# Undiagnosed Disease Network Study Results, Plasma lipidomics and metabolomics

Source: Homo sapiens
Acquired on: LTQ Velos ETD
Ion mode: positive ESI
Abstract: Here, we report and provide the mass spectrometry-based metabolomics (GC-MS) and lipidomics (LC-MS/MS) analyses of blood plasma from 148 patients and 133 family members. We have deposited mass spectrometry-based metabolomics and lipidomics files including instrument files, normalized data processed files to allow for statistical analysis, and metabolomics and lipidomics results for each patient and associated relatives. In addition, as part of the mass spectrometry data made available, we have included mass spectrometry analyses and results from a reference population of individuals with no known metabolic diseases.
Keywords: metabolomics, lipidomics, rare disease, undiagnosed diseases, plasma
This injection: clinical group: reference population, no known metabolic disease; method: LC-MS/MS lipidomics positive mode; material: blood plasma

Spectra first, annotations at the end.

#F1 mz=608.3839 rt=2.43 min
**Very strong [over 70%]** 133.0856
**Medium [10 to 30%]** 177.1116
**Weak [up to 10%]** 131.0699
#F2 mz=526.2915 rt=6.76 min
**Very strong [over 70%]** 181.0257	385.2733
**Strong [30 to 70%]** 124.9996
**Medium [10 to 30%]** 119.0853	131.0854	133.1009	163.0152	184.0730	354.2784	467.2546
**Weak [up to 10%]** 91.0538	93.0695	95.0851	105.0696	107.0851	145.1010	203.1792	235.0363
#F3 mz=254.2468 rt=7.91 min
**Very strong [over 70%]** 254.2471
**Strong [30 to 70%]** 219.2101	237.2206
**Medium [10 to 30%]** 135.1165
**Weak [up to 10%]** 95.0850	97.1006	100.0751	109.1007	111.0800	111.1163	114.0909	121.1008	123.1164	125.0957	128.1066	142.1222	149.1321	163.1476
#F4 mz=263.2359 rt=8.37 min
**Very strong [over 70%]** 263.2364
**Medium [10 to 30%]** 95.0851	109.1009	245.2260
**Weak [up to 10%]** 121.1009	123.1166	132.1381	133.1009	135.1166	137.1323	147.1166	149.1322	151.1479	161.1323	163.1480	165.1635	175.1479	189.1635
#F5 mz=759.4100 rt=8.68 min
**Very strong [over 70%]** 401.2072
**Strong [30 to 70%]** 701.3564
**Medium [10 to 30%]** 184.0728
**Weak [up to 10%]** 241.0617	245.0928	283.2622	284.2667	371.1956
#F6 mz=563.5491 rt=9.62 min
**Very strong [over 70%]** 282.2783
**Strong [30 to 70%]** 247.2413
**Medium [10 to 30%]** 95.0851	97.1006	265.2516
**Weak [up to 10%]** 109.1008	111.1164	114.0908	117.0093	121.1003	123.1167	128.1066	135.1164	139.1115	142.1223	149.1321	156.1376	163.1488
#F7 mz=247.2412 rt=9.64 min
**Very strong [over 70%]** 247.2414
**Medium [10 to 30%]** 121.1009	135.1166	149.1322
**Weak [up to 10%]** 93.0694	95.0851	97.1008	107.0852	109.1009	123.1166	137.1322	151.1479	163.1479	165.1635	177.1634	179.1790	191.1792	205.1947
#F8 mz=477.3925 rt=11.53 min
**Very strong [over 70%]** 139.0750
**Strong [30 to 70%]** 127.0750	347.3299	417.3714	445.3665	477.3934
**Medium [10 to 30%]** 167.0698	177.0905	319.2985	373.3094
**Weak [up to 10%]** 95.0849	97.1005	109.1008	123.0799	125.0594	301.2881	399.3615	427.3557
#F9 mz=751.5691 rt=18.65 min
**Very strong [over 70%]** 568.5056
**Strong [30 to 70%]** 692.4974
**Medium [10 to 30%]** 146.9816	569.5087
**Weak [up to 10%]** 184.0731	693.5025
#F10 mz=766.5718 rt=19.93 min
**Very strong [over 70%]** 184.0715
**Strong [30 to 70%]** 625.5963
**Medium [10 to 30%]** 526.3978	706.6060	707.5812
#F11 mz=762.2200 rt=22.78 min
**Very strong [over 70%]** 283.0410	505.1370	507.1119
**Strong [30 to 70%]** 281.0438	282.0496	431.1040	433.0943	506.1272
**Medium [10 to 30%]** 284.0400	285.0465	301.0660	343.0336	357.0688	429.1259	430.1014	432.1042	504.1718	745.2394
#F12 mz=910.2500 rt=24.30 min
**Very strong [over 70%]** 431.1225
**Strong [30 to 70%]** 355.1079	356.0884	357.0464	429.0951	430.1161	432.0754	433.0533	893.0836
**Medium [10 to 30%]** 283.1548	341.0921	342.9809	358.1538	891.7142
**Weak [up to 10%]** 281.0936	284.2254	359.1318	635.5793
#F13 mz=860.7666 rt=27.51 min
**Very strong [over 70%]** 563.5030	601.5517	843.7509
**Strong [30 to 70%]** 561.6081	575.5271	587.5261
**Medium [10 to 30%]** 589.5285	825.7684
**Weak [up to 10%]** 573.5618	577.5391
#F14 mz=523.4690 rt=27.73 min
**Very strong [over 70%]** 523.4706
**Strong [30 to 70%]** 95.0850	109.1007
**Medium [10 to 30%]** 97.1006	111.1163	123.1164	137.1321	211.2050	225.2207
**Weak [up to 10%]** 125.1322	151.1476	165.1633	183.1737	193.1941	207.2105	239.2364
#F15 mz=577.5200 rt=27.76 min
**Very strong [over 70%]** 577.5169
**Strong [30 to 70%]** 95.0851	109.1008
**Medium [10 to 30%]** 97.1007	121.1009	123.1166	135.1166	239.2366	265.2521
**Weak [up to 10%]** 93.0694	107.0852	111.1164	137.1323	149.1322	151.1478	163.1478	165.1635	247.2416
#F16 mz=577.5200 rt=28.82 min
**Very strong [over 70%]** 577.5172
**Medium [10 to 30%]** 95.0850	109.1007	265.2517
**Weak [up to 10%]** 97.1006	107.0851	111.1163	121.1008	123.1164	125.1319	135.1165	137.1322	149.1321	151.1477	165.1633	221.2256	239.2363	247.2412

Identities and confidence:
F1 (608.3839): Best structure, with high confidence: HO-PEG13-OH, OCCOCCOCCOCCOCCOCCOCCOCCOCCOCCOCCOCCOCCO (C26H54O14, [M+NH4]+). Likely class: Organooxygen compounds.
Annotated peaks: m/z 131.0699 C6H11O3+; m/z 133.0856 C6H13O3+ (piece *CCOCCOCCO); m/z 177.1116 C8H17O4+ (piece *CCOCCOCCOCCO)
Possible structures for C26H54O14 [M+NH4]+ (probability): HO-PEG13-OH, OCCOCCOCCOCCOCCOCCOCCOCCOCCOCCOCCOCCOCCO 0.92; other 0.08
F2 (526.2915): The ion is C27H45NO7P+. Likely class: Glycerophospholipids.
Annotated peaks: m/z 91.0538 C7H7+; m/z 93.0695 C7H9+; m/z 95.0851 C7H11+; m/z 105.0696 C8H9+; m/z 107.0851 C8H11+; m/z 119.0853 C9H11+; m/z 124.9996 C2H6O4P+; m/z 131.0854 C10H11+; m/z 133.1009 C10H13+; m/z 145.1010 C11H13+; m/z 163.0152 C5H8O4P+; m/z 181.0257 C5H10O5P+; m/z 184.0730 C5H15NO4P+; m/z 203.1792 C15H23+; m/z 235.0363 C8H12O6P+; m/z 354.2784 C24H36NO+; m/z 385.2733 C25H37O3+; m/z 467.2546 C25H40O6P+ loss of C2H5NO
F3 (254.2468): Likely formula C16H31NO ([M+H]+, ion C16H32NO+). Likely class: Fatty Acyls.
Annotated peaks: m/z 95.0850 C7H11+; m/z 97.1006 C7H13+; m/z 100.0751 C5H10NO+; m/z 109.1007 C8H13+; m/z 111.0800 C7H11O+; m/z 111.1163 C8H15+; m/z 114.0909 C6H12NO+; m/z 121.1008 C9H13+; m/z 123.1164 C9H15+; m/z 125.0957 C8H13O+; m/z 128.1066 C7H14NO+; m/z 135.1165 C10H15+; m/z 142.1222 C8H16NO+; m/z 219.2101 C16H27+ loss of H2O + NH3; m/z 237.2206 C16H29O+ loss of NH3; m/z 254.2471 C16H32NO+ (precursor)
F4 (263.2359): The ion is C18H31O+. Likely class: Fatty Acyls.
Annotated peaks: m/z 95.0851 C7H11+; m/z 109.1009 C8H13+; m/z 121.1009 C9H13+; m/z 123.1166 C9H15+; m/z 133.1009 C10H13+; m/z 135.1166 C10H15+; m/z 137.1323 C10H17+; m/z 147.1166 C11H15+; m/z 149.1322 C11H17+; m/z 151.1479 C11H19+; m/z 161.1323 C12H17+; m/z 163.1480 C12H19+; m/z 165.1635 C12H21+ loss of C6H10O; m/z 175.1479 C13H19+ loss of C5H12O; m/z 189.1635 C14H21+ loss of C4H10O; m/z 245.2260 C18H29+ loss of H2O; m/z 263.2364 C18H31O+ (precursor)
F5 (759.4100): C44H52FN8O3+ fits the precursor and fragments; [M+H]+ of C44H51FN8O3. Structure not assigned.
Annotated peaks: m/z 241.0617 C11H6FN6+; m/z 245.0928 C11H10FN6+; m/z 283.2622 C18H35O2+; m/z 371.1956 C22H23N6+; m/z 701.3564 C42H46FN6O3+ loss of C2H6N2
F6 (563.5491): The ion is C36H71N2O2+. Likely class: Fatty Acyls.
Annotated peaks: m/z 95.0851 C7H11+; m/z 97.1006 C7H13+; m/z 109.1008 C8H13+; m/z 111.1164 C8H15+; m/z 114.0908 C6H12NO+; m/z 121.1003 C9H13+; m/z 123.1167 C9H15+; m/z 128.1066 C7H14NO+; m/z 135.1164 C10H15+; m/z 139.1115 C9H15O+; m/z 142.1223 C8H16NO+; m/z 149.1321 C11H17+; m/z 156.1376 C9H18NO+; m/z 247.2413 C18H31+; m/z 265.2516 C18H33O+; m/z 282.2783 C18H36NO+
F7 (247.2412): The ion is C18H31+.
Annotated peaks: m/z 93.0694 C7H9+; m/z 95.0851 C7H11+; m/z 97.1008 C7H13+; m/z 107.0852 C8H11+; m/z 109.1009 C8H13+; m/z 121.1009 C9H13+; m/z 123.1166 C9H15+; m/z 135.1166 C10H15+; m/z 137.1322 C10H17+; m/z 149.1322 C11H17+ loss of C7H14; m/z 151.1479 C11H19+ loss of C7H12; m/z 163.1479 C12H19+ loss of C6H12; m/z 165.1635 C12H21+ loss of C6H10; m/z 177.1634 C13H21+ loss of C5H10; m/z 179.1790 C13H23+ loss of C5H8; m/z 191.1792 C14H23+ loss of C4H8; m/z 205.1947 C15H25+ loss of C3H6; m/z 247.2414 C18H31+ (precursor)
F8 (477.3925): The ion is C30H53O4+.
Annotated peaks: m/z 95.0849 C7H11+; m/z 97.1005 C7H13+; m/z 109.1008 C8H13+; m/z 123.0799 C8H11O+; m/z 125.0594 C7H9O2+; m/z 127.0750 C7H11O2+; m/z 139.0750 C8H11O2+; m/z 167.0698 C9H11O3+; m/z 177.0905 C11H13O2+; m/z 301.2881 C22H37+; m/z 319.2985 C22H39O+; m/z 347.3299 C24H43O+; m/z 373.3094 C25H41O2+; m/z 399.3615 C28H47O+ loss of C2H6O3; m/z 417.3714 C28H49O2+ loss of C2H4O2; m/z 427.3557 C29H47O2+ loss of CH6O2; m/z 445.3665 C29H49O3+ loss of CH4O; m/z 477.3934 C30H53O4+ (precursor)
F9 (751.5691): Likely formula C41H81N2O6P ([M+Na]+, ion C41H81N2NaO6P+). Likely class: Sphingolipids.
Annotated peaks: m/z 146.9816 C2H5NaO4P+; m/z 692.4974 C38H72NNaO6P+ loss of C3H9N
F10 (766.5718): ether phosphatidylcholine; PC O-36:5; C44H80NO7P; [M+H]+.
Annotated peaks: m/z 184.0715 C9H12O4+•
F11 (762.2200): Unknown.
F12 (910.2500): No annotation.
F13 (860.7666): The ion is C54H102NO6+.
Annotated peaks: m/z 563.5030 C36H67O4+; m/z 575.5271 C37H69NO3+•; m/z 587.5261 C38H69NO3+•; m/z 601.5517 C40H73O3+
F14 (523.4690): The ion is C33H63O4+. Likely class: Glycerolipids.
Annotated peaks: m/z 95.0850 C7H11+; m/z 97.1006 C7H13+; m/z 109.1007 C8H13+; m/z 111.1163 C8H15+; m/z 123.1164 C9H15+; m/z 125.1322 C9H17+; m/z 137.1321 C10H17+; m/z 151.1476 C11H19+; m/z 165.1633 C12H21+; m/z 183.1737 C12H23O+; m/z 193.1941 C14H25+; m/z 207.2105 C15H27+; m/z 211.2050 C14H27O+; m/z 225.2207 C15H29O+; m/z 239.2364 C16H31O+; m/z 523.4706 C33H63O4+ (precursor)
F15 (577.5200): Likely formula C37H70O5 ([M+H-H2O]+, ion C37H69O4+). Likely class: Glycerolipids.
Annotated peaks: m/z 93.0694 C7H9+; m/z 95.0851 C7H11+; m/z 97.1007 C7H13+; m/z 107.0852 C8H11+; m/z 109.1008 C8H13+; m/z 111.1164 C8H15+; m/z 121.1009 C9H13+; m/z 123.1166 C9H15+; m/z 135.1166 C10H15+; m/z 137.1323 C10H17+; m/z 149.1322 C11H17+; m/z 151.1478 C11H19+; m/z 163.1478 C12H19+; m/z 165.1635 C12H21+; m/z 239.2366 C16H31O+; m/z 247.2416 C18H31+; m/z 265.2521 C18H33O+; m/z 577.5169 C37H69O4+ (precursor)
F16 (577.5200): Likely formula C37H70O5 ([M+H-H2O]+, ion C37H69O4+). Likely class: Glycerolipids.
Annotated peaks: m/z 95.0850 C7H11+; m/z 97.1006 C7H13+; m/z 107.0851 C8H11+; m/z 109.1007 C8H13+; m/z 111.1163 C8H15+; m/z 121.1008 C9H13+; m/z 123.1164 C9H15+; m/z 125.1319 C9H17+; m/z 135.1165 C10H15+; m/z 137.1322 C10H17+; m/z 149.1321 C11H17+; m/z 151.1477 C11H19+; m/z 165.1633 C12H21+; m/z 221.2256 C16H29+; m/z 239.2363 C16H31O+; m/z 247.2412 C18H31+; m/z 265.2517 C18H33O+; m/z 577.5172 C37H69O4+ (precursor)
